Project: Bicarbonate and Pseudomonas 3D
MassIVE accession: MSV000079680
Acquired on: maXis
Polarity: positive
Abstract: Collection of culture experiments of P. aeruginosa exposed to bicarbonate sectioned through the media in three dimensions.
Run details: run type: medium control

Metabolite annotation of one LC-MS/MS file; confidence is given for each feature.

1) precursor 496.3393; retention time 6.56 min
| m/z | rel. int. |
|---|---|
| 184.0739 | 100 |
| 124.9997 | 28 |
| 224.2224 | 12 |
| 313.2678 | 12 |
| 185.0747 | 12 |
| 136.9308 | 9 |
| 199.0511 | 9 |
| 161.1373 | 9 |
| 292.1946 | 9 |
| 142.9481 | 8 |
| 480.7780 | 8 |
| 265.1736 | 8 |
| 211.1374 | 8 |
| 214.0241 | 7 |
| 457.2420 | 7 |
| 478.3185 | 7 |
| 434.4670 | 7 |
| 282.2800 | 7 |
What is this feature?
Composition C24H51NO7P+; not identified further. Estimated probability 0.99.
Annotated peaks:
124.9997: C2H6O4P+
199.0511: C9H12O3P+
282.2800: C18H36NO+

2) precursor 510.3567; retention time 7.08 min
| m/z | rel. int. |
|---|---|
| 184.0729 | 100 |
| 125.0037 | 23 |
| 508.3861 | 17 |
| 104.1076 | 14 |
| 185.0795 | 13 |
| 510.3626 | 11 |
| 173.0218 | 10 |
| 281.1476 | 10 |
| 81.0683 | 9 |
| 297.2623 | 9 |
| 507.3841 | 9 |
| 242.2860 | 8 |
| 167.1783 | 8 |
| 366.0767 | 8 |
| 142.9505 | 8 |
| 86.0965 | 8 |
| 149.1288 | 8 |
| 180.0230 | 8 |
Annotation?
Fragments are those of a lysophosphatidylcholine. Mass fits LPC 17:0, C25H52NO7P, as [M+H]+. The spectrum gives chain length, not branching or attachment site.
Annotated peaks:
86.0965: C5H12N+
104.1076: C5H14NO+
167.1783: C12H23+
185.0795: C9H13O4+

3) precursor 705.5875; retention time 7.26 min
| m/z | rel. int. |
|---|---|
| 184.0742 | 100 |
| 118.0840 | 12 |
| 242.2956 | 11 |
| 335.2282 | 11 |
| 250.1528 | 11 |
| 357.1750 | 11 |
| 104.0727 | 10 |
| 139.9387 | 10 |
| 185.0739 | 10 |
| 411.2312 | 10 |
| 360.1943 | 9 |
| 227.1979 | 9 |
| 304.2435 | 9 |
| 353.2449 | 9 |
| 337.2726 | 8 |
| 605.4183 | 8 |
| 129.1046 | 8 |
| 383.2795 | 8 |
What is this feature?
sphingomyelin; SM 34:0;O2; C39H81N2O6P; [M+H]+.
Annotated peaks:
337.2726: C21H37O3+
